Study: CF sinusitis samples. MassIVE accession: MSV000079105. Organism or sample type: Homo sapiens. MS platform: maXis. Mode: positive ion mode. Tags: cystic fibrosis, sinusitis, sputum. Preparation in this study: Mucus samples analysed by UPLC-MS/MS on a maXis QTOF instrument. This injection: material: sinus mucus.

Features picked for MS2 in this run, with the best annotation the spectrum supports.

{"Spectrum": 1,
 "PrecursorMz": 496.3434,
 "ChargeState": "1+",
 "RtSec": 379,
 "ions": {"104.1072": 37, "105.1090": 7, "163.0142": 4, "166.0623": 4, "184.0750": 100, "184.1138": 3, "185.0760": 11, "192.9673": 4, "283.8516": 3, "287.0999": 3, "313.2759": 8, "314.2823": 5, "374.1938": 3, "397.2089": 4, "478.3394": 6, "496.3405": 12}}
[M+H]+ of LPC 16:0, C24H50NO7P (rule-based lipid annotation).
Peak formulas, by exact mass: 104.1072: C5H14NO+; 184.0750: C5H15NO4P+; 313.2759: C19H37O3+ loss of C5H14NO4P; 496.3405: C24H51NO7P+ precursor

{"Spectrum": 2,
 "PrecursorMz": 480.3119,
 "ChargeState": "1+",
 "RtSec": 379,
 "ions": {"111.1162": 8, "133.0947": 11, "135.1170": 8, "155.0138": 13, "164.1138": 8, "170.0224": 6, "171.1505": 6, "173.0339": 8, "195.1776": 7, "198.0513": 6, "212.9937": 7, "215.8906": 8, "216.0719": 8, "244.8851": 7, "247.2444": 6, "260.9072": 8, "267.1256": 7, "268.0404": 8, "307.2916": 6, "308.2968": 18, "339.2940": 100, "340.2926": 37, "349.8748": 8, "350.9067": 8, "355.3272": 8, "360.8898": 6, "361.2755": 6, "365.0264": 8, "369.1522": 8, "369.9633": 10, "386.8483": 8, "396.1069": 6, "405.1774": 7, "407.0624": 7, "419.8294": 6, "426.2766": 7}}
LPE 18:1, C23H46NO7P, [M+H]+; lysophosphatidylethanolamine by its class-specific fragments.
Peak formulas, by exact mass: 135.1170: C10H15+; 170.0224: C3H9NO5P+; 247.2444: C18H31+; 308.2968: C20H38NO+ loss of C3H9O6P

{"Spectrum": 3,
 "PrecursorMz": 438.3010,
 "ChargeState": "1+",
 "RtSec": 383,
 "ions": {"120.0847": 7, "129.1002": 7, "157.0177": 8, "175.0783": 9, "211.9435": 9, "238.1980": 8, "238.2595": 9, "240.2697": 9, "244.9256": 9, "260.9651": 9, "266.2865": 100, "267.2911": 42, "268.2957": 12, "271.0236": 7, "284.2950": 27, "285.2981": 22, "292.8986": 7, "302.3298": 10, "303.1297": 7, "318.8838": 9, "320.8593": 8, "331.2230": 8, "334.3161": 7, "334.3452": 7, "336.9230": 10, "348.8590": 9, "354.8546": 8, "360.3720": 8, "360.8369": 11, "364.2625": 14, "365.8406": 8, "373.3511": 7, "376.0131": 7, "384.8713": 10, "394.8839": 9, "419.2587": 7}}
The ion is C21H45NO6P+.
Chance of each structure for C21H44NO6P [M+H]+: CCCCCCCCCCCCCCCC(O)C(COP(=O)(O)OC)NC(C)=O, p=0.14; none of these, p=0.86
Peak formulas, by exact mass: 240.2697: C16H34N+ loss of C5H11O6P; 266.2865: C18H36N+ loss of C3H9O6P; 284.2950: C18H38NO+ loss of C3H7O5P; 364.2625: C18H39NO4P+ loss of C3H6O2

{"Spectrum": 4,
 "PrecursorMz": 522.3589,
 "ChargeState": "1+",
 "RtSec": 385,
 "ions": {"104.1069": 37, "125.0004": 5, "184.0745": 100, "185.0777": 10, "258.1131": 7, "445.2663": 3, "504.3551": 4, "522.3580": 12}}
Lipid: LPC 18:1 (C26H52NO7P, [M+H]+).
Peak formulas, by exact mass: 104.1069: C5H14NO+; 125.0004: C2H6O4P+; 184.0745: C5H15NO4P+; 522.3580: C26H53NO7P+ precursor

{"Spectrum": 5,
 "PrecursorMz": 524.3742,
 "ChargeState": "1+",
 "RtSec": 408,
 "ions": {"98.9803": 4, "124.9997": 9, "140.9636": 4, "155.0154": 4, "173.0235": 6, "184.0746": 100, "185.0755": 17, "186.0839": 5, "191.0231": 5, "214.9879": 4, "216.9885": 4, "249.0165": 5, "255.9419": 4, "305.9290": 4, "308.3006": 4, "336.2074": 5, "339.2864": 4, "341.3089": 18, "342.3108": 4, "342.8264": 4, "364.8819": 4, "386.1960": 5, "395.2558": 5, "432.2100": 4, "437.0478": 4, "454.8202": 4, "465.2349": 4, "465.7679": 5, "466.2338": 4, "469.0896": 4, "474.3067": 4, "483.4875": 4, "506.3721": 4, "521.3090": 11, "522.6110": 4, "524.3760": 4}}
The ion is C26H55NO7P+. Likely class: Glycerophospholipids.
Peak formulas, by exact mass: 124.9997: C2H6O4P+; 184.0746: C5H15NO4P+; 341.3089: C24H39N+•; 395.2558: C19H40O6P+ loss of C7H15NO; 524.3760: C26H55NO7P+ precursor

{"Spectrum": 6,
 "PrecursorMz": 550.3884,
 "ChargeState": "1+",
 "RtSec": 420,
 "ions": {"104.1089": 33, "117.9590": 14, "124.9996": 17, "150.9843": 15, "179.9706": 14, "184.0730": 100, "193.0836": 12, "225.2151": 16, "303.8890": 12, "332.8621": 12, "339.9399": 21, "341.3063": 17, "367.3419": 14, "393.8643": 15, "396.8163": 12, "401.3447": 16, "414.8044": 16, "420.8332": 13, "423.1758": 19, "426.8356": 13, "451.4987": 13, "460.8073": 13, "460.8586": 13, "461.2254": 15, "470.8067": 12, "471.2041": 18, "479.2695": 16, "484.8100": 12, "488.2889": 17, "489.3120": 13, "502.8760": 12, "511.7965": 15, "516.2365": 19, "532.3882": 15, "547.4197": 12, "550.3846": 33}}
Fragments are those of a lysophosphatidylcholine. Mass fits LPC 20:1, C28H56NO7P, as [M+H]+.
Peak formulas, by exact mass: 124.9996: C2H6O4P+; 179.9706: C3H3NO6P+; 184.0730: C9H12O4+•; 341.3063: C21H41O3+; 401.3447: C27H45O2+ loss of CH12NO5P; 550.3846: C28H57NO7P+ precursor

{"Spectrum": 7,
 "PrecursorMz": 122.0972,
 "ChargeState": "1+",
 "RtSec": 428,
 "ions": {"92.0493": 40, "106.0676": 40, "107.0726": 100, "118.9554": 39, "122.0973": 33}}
Ion C8H12N+, likely [M+H]+ of C8H11N; structure open.
Chance of each structure for C8H11N [M+H]+: N,N-Dimethylaniline, CN(C)c1ccccc1, p=0.48; 2,4,6-Trimethylpyridine, Cc1cc(C)nc(C)c1, p=0.06; none of these, p=0.46
Peak formulas, by exact mass: 92.0493: C6H6N+ loss of C2H6; 107.0726: C7H9N+•; 122.0973: C8H12N+ precursor

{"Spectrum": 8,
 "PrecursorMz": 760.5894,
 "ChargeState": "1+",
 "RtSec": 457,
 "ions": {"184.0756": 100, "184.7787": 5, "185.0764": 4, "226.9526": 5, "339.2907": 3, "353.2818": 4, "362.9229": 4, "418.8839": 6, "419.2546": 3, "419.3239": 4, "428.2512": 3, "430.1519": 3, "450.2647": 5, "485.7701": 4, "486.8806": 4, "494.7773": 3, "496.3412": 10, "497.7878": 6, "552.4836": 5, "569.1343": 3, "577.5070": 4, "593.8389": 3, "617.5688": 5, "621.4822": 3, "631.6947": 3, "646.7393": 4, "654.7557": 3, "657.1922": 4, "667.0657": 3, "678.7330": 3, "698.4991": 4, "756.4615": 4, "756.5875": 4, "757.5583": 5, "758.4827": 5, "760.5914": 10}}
[M+H]+ of PC 34:1, C42H82NO8P (rule-based lipid annotation). Sum composition; the individual chains are not resolved.
Peak formulas, by exact mass: 184.0756: C12H10NO+; 450.2647: C21H41NO7P+; 496.3412: C24H51NO7P+; 760.5914: C42H83NO8P+ precursor
